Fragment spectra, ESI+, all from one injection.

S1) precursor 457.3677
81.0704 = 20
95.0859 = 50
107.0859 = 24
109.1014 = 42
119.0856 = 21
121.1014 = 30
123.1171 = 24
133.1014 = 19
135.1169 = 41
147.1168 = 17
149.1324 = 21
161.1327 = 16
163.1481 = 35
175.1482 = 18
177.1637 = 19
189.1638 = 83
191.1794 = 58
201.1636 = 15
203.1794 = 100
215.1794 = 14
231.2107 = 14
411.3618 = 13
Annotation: [M+H]+ of C30H48O3. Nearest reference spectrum Ursolic acid, CC12CCC3C(C)(C)C(O)CCC3(C)C1CC=C1C3C(C)C(C)CCC3(C(=O)O)CCC12C; the fit is partial, so an isomer is as likely. The isomer Oleanolic acid (CC1(C)CCC2(C(=O)O)CCC3(C)C(=CCC4C5(C)CCC(O)C(C)(C)C5CCC43C)C2C1) fits about as well. Class: Prenol lipids. RT 5.4 min.
Peak assignments: 411.3618: C29H47O+ loss of CH2O2; 231.2107: C17H27+; 203.1794: C15H23+; 201.1636: C15H21+; 191.1794: C14H23+; 189.1638: C14H21+; 177.1637: C13H21+; 175.1482: C13H19+; 163.1481: C12H19+; 161.1327: C12H17+; 149.1324: C11H17+; 119.0856: C9H11+; 109.1014: C8H13+; 107.0859: C8H11+; 95.0859: C7H11+; 81.0704: C6H9+

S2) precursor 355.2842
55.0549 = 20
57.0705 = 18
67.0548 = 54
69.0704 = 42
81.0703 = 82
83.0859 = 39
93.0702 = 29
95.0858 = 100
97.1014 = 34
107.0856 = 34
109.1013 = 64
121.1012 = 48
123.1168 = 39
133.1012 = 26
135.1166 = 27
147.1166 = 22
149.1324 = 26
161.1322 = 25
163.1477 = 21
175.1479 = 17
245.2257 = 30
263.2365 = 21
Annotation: [M+H]+ of C21H38O4. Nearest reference: MG 18:2; the fit is partial. Class: monoacylglycerol. RT 5.6 min.
Peak assignments: 263.2365: C18H31O+ loss of C3H8O3; 245.2257: C18H29+; 175.1479: C13H19+; 163.1477: C12H19+; 161.1322: C12H17+; 149.1324: C11H17+; 109.1013: C8H13+; 107.0856: C8H11+; 97.1014: C7H13+; 95.0858: C7H11+; 93.0702: C7H9+; 83.0859: C6H11+; 81.0703: C6H9+

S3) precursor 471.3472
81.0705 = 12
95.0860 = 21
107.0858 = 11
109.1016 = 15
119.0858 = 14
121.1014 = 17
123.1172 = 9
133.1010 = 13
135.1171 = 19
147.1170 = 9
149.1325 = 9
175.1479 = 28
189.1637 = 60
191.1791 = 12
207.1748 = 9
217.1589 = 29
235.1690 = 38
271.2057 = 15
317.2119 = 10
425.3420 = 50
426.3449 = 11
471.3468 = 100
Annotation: [M+H]+ of C30H46O4. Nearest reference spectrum enoxolone, CC1(C(=O)O)CCC2(C)CCC3(C)C(=CC(=O)C4C5(C)CCC(O)C(C)(C)C5CCC43C)C2C1; the fit is partial, so an isomer is as likely. Alternative with the same formula: CC1(C(=O)O)CCC2(C)CCC3(C)C(=C2C1)CC(=O)C1C2(C)CCC(O)C(C)(C)C2CCC13C. Class: Lipids and lipid-like molecules / Prenol lipids. RT 5.7 min.
Peak assignments: 471.3468: C30H47O4+ (precursor); 425.3420: C29H45O2+ loss of CH2O2; 317.2119: C20H29O3+; 271.2057: C19H27O+; 235.1690: C15H23O2+; 217.1589: C15H21O+; 191.1791: C14H23+; 189.1637: C14H21+; 175.1479: C13H19+; 149.1325: C11H17+; 119.0858: C9H11+; 109.1016: C8H13+; 107.0858: C8H11+; 95.0860: C7H11+; 81.0705: C6H9+

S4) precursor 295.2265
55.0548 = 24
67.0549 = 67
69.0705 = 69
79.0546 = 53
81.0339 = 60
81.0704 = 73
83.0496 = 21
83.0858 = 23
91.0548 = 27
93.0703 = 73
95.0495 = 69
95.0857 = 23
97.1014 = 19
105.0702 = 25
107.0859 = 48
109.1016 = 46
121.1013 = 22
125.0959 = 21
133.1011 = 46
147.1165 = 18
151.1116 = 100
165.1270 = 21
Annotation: Lipid FA 18:3;O (C18H30O3, [M+H]+), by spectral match. Class: fatty acid. RT 6.0 min.
Peak assignments: 165.1270: C11H17O+; 151.1116: C10H15O+; 125.0959: C8H13O+; 109.1016: C8H13+; 107.0859: C8H11+; 105.0702: C8H9+; 97.1014: C7H13+; 95.0857: C7H11+; 95.0495: C6H7O+; 93.0703: C7H9+; 91.0548: C7H7+; 83.0858: C6H11+; 83.0496: C5H7O+; 81.0704: C6H9+; 81.0339: C5H5O+; 79.0546: C6H7+; 69.0705: C5H9+; 67.0549: C5H7+; 55.0548: C4H7+

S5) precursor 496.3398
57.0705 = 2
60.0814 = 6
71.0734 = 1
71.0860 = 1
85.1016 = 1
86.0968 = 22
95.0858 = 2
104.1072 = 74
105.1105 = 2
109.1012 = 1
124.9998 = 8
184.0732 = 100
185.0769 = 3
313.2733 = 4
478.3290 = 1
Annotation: lysophosphatidylcholine; LPC 16:0; C24H50NO7P; [M+H]+. RT 6.0 min.
Peak assignments: 184.0732: C5H15NO4P+; 124.9998: C2H6O4P+; 104.1072: C5H14NO+; 86.0968: C5H12N+; 60.0814: C3H10N+

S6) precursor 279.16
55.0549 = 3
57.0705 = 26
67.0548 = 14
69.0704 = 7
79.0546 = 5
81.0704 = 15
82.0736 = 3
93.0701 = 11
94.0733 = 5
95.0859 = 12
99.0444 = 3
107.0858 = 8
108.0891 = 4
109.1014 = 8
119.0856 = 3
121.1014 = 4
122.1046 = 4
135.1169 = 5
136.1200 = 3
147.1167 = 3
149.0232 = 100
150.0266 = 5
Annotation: [M+H]+ of C16H22O4. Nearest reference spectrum Dibutyl phthalate, C(=O)(OCCCC)c1ccccc1C(=O)OCCCC; the fit is partial, so an isomer is as likely. (Benzene and substituted derivatives). RT 6.0 min.
Peak assignments: 149.0232: C8H5O3+; 119.0856: C9H11+; 109.1014: C8H13+; 95.0859: C7H11+; 81.0704: C6H9+; 79.0546: C6H7+; 69.0704: C5H9+; 67.0548: C5H7+; 57.0705: C4H9+; 55.0549: C4H7+

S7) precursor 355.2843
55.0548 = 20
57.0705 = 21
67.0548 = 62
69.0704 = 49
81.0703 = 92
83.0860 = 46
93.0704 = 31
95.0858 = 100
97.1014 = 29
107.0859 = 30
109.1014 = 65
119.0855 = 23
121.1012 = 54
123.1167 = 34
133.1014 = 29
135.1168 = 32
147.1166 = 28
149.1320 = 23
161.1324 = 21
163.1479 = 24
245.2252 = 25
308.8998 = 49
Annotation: [M+H]+ of C21H38O4. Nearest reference: MG 18:2; the fit is partial. Class: monoacylglycerol. RT 6.2 min.
Peak assignments: 163.1479: C12H19+; 161.1324: C12H17+; 149.1320: C11H17+; 119.0855: C9H11+; 109.1014: C8H13+; 107.0859: C8H11+; 97.1014: C7H13+; 95.0858: C7H11+; 93.0704: C7H9+; 83.0860: C6H11+; 81.0703: C6H9+

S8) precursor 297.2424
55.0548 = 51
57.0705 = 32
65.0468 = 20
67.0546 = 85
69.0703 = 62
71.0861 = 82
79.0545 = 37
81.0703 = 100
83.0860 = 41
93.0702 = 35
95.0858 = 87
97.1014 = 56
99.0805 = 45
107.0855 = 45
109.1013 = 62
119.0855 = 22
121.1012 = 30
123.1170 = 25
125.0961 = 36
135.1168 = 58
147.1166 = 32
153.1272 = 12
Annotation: FA 18:2;O, C18H32O3, [M+H]+ (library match). Belongs to fatty acid. RT 6.2 min.
Peak assignments: 153.1272: C10H17O+; 125.0961: C8H13O+; 119.0855: C9H11+; 109.1013: C8H13+; 107.0855: C8H11+; 99.0805: C6H11O+; 97.1014: C7H13+; 95.0858: C7H11+; 93.0702: C7H9+; 83.0860: C6H11+; 81.0703: C6H9+; 79.0545: C6H7+; 71.0861: C5H11+; 69.0703: C5H9+; 67.0546: C5H7+; 57.0705: C4H9+; 55.0548: C4H7+

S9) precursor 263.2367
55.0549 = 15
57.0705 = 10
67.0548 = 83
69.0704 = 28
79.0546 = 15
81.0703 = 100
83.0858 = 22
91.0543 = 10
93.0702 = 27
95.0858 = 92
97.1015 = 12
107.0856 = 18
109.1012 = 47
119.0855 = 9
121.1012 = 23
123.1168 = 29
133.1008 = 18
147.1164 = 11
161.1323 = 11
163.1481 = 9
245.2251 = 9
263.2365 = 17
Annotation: FA 18:2, C18H32O2, [M+H-H2O]+ (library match). Class: fatty acid. RT 6.3 min.
Peak assignments: 263.2365: C18H31O+ (precursor); 161.1323: C12H17+; 119.0855: C9H11+; 109.1012: C8H13+; 107.0856: C8H11+; 97.1015: C7H13+; 95.0858: C7H11+; 93.0702: C7H9+; 91.0543: C7H7+; 83.0858: C6H11+; 81.0703: C6H9+; 79.0546: C6H7+; 69.0704: C5H9+; 67.0548: C5H7+; 57.0705: C4H9+; 55.0549: C4H7+

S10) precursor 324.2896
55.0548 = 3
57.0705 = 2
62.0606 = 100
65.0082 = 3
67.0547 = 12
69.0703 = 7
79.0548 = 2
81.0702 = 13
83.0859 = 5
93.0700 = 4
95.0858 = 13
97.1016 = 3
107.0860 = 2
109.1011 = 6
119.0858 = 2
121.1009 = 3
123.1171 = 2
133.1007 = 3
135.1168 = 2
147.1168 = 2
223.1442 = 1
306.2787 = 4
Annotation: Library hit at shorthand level: NAE 18:2 | C20H37NO2 | [M+H]+. The chain is known only by its carbons and double bonds. Belongs to N-acylethanolamine. RT 6.5 min.
Peak assignments: 306.2787: C20H36NO+ loss of H2O; 119.0858: C9H11+; 109.1011: C8H13+; 107.0860: C8H11+; 97.1016: C7H13+; 95.0858: C7H11+; 93.0700: C7H9+; 83.0859: C6H11+; 81.0702: C6H9+; 79.0548: C6H7+; 69.0703: C5H9+; 67.0547: C5H7+; 62.0606: C2H8NO+; 57.0705: C4H9+; 55.0548: C4H7+

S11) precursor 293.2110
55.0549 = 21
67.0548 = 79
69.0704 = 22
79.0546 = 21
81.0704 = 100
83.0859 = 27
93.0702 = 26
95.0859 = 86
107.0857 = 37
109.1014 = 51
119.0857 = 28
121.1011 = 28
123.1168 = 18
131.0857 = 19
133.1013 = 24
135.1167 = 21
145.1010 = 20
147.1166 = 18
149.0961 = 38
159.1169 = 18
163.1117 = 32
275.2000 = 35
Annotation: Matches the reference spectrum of FA 18:2;O3: C18H32O5, ion [M+H-2H2O]+. (fatty acid). RT 6.6 min.
Peak assignments: 275.2000: C18H27O2+ loss of H2O; 163.1117: C11H15O+; 159.1169: C12H15+; 149.0961: C10H13O+; 131.0857: C10H11+; 119.0857: C9H11+; 109.1014: C8H13+; 107.0857: C8H11+; 95.0859: C7H11+; 93.0702: C7H9+; 83.0859: C6H11+; 81.0704: C6H9+; 79.0546: C6H7+; 69.0704: C5H9+; 67.0548: C5H7+; 55.0549: C4H7+

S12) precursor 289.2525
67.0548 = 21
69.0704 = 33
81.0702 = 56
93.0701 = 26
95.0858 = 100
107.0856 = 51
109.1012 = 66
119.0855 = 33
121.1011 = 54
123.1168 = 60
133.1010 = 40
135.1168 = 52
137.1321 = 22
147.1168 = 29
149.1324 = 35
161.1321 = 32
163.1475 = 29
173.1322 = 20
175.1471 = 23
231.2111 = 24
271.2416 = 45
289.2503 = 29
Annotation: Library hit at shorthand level: FA 20:3 | C20H34O2 | [M+H-H2O]+. Class: fatty acid. RT 6.7 min.
Peak assignments: 289.2503: C20H33O+ (precursor); 271.2416: C20H31+ loss of H2O; 173.1322: C13H17+; 163.1475: C12H19+; 161.1321: C12H17+; 149.1324: C11H17+; 137.1321: C10H17+; 119.0855: C9H11+; 109.1012: C8H13+; 107.0856: C8H11+; 95.0858: C7H11+; 93.0701: C7H9+; 81.0702: C6H9+; 69.0704: C5H9+; 67.0548: C5H7+

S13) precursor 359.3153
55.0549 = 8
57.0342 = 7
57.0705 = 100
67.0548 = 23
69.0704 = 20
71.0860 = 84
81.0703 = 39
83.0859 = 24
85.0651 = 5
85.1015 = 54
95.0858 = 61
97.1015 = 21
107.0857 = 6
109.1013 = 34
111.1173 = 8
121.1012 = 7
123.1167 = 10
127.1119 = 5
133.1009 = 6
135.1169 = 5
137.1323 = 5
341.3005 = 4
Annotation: C21H42O4, seen as [M+H]+: MG 18:0. Belongs to monoacylglycerol. RT 6.7 min.
Peak assignments: 137.1323: C10H17+; 111.1173: C8H15+; 109.1013: C8H13+; 107.0857: C8H11+; 97.1015: C7H13+; 95.0858: C7H11+; 85.1015: C6H13+; 85.0651: C5H9O+; 83.0859: C6H11+; 81.0703: C6H9+; 71.0860: C5H11+; 69.0704: C5H9+; 67.0548: C5H7+; 57.0705: C4H9+; 57.0342: C3H5O+; 55.0549: C4H7+

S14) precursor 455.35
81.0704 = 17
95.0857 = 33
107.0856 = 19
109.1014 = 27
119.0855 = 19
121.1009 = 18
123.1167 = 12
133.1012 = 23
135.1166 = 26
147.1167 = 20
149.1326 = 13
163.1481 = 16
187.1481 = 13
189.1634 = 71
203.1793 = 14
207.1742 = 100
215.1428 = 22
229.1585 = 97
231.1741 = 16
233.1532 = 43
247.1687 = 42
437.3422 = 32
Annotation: Tentative: 3-Hydroxy-11-ursen-28,13-olide (C30H46O3, [M+H]+), CC1CCC23CCC4(C)C5(C)CCC6C(C)(C)C(O)CCC6(C)C5C=CC4(OC2=O)C3C1C, or a close isomer. The spectrum does not separate it from CC(=CCCC(C)C1CCC2(C)C3=CCC4C(C)(C)C(=O)CCC4(C)C3CCC12C)C(=O)O. Class: Lipids and lipid-like molecules / Prenol lipids. RT 6.9 min.
Peak assignments: 437.3422: C30H45O2+ loss of H2O; 247.1687: C16H23O2+; 229.1585: C16H21O+; 207.1742: C14H23O+; 203.1793: C15H23+; 189.1634: C14H21+; 187.1481: C14H19+; 163.1481: C12H19+; 149.1326: C11H17+; 119.0855: C9H11+; 109.1014: C8H13+; 107.0856: C8H11+; 95.0857: C7H11+; 81.0704: C6H9+

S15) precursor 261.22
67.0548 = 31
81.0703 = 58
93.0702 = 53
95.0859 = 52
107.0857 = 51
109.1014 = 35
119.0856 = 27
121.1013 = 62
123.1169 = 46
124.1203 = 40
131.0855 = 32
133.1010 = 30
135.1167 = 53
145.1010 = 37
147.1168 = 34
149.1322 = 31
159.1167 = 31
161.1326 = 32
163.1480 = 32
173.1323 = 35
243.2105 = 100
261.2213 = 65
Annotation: Lipid FA 18:3 (C18H30O2, [M+H-H2O]+), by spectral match. The chain is known only by its carbons and double bonds. Belongs to fatty acid. RT 6.9 min.
Peak assignments: 261.2213: C18H29O+ (precursor); 243.2105: C18H27+ loss of H2O; 173.1323: C13H17+ loss of C5H12O; 163.1480: C12H19+ loss of C6H10O; 161.1326: C12H17+; 159.1167: C12H15+; 149.1322: C11H17+; 131.0855: C10H11+; 119.0856: C9H11+; 109.1014: C8H13+; 107.0857: C8H11+; 95.0859: C7H11+; 93.0702: C7H9+; 81.0703: C6H9+; 67.0548: C5H7+

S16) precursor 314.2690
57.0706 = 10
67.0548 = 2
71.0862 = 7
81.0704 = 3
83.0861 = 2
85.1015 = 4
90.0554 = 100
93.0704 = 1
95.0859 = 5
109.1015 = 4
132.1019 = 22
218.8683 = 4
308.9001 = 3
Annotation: Level 2: C18H35NO3 | [M+H]+ | CCCCCCCCCCCCCCC(=O)NC(C)C(=O)O The spectrum does not place double bonds or branches. RT 6.9 min.
Peak assignments: 109.1015: C8H13+; 95.0859: C7H11+; 90.0554: C3H8NO2+; 85.1015: C6H13+; 83.0861: C6H11+; 81.0704: C6H9+; 71.0862: C5H11+; 67.0548: C5H7+; 57.0706: C4H9+

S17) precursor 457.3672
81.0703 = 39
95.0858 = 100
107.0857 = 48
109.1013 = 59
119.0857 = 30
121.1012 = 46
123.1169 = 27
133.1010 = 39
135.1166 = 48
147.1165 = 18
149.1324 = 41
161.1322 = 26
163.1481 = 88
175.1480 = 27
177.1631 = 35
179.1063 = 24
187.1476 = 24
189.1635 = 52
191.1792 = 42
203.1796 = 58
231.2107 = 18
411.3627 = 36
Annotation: [M+H]+ of Ursolic acid (C30H48O3); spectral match. C1CC2(C(=O)O)CCC(C)C(C)C2C2=CCC3C4(C)CCC(O)C(C)(C)C4CCC3(C)C12C. Class: Lipids and lipid-like molecules > Prenol lipids. RT 7.0 min.
Peak assignments: 411.3627: C29H47O+ loss of CH2O2; 231.2107: C17H27+; 203.1796: C15H23+; 191.1792: C14H23+; 189.1635: C14H21+; 187.1476: C14H19+; 177.1631: C13H21+; 175.1480: C13H19+; 163.1481: C12H19+; 161.1322: C12H17+; 149.1324: C11H17+; 119.0857: C9H11+; 109.1013: C8H13+; 107.0857: C8H11+; 95.0858: C7H11+; 81.0703: C6H9+

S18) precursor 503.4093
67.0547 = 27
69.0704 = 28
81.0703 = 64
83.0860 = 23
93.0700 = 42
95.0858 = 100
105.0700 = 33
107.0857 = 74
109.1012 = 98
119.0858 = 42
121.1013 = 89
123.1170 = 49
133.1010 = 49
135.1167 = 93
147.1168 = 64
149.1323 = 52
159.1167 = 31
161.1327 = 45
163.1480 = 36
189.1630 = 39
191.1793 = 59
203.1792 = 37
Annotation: Level 2: C32H54O4 | [M+H]+ | CC(=O)OC(C)(C)C1CCC(C)(C2CCC3(C)C2CCC2C4(C)CCC(O)C(C)(C)C4CCC23C)O1. RT 7.1 min.
Peak assignments: 203.1792: C15H23+; 191.1793: C14H23+; 189.1630: C14H21+; 163.1480: C12H19+; 161.1327: C12H17+; 159.1167: C12H15+; 149.1323: C11H17+; 119.0858: C9H11+; 109.1012: C8H13+; 107.0857: C8H11+; 105.0700: C8H9+; 95.0858: C7H11+; 93.0700: C7H9+; 83.0860: C6H11+; 81.0703: C6H9+; 69.0704: C5H9+; 67.0547: C5H7+

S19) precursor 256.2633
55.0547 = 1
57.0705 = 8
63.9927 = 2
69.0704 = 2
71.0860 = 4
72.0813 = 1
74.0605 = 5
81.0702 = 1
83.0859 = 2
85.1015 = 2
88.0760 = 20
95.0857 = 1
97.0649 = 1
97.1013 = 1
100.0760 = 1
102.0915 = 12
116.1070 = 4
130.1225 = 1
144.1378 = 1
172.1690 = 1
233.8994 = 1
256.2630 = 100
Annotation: C16H33NO, seen as [M+H]+. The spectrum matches Palmitamide, CCCCCCCCCCCCCCCC(N)=O (MSI level 2). In shorthand, FA 16:0 amide. Branching and double-bond position are not determined by this spectrum. Belongs to Lipids and lipid-like molecules > Fatty Acyls. RT 7.1 min.
Peak assignments: 256.2630: C16H34NO+ (precursor); 172.1690: C10H22NO+ loss of C6H12; 144.1378: C8H18NO+; 130.1225: C7H16NO+; 116.1070: C6H14NO+; 102.0915: C5H12NO+; 100.0760: C5H10NO+; 97.1013: C7H13+; 95.0857: C7H11+; 88.0760: C4H10NO+; 85.1015: C6H13+; 83.0859: C6H11+; 81.0702: C6H9+; 74.0605: C3H8NO+; 71.0860: C5H11+; 69.0704: C5H9+; 57.0705: C4H9+; 55.0547: C4H7+

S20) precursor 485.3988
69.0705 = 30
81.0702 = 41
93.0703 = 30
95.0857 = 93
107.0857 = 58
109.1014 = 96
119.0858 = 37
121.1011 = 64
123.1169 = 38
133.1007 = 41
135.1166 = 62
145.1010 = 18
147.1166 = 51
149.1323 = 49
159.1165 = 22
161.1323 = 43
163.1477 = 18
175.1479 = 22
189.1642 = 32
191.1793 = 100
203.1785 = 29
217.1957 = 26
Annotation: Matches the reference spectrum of 4,5,9,9,13,20,20-heptamethyl-24-oxahexacyclo[17.3.2.0<1,18>.0<4,17>.0<5,14>.0< 8,13>]tetracos-10-yl acetate. Formula C32H52O3, ion [M+H]+, structure CC(=O)OC1CCC2(C)C(CCC3(C)C2CCC2C4C5OCC4(CCC5(C)C)CCC23C)C1(C)C. (Prenol lipids). RT 7.1 min.
Peak assignments: 217.1957: C16H25+; 191.1793: C14H23+; 189.1642: C14H21+; 175.1479: C13H19+; 163.1477: C12H19+; 161.1323: C12H17+; 159.1165: C12H15+; 149.1323: C11H17+; 119.0858: C9H11+; 109.1014: C8H13+; 107.0857: C8H11+; 95.0857: C7H11+; 93.0703: C7H9+; 81.0702: C6H9+; 69.0705: C5H9+

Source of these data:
Organism: Euphorbiaceae
MS platform: Q-Exactive Plus
Preparation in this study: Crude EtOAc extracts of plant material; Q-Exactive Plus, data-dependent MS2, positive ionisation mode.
Sample metadata: material: plant crude extract; extract: ethyl acetate; method: Q-Exactive Plus, ddMS2, positive mode; setting: New Caledonia
Study: New Caledonian Euphorbiaceae part1
Tags: euphorbiaceae, new-caledonia
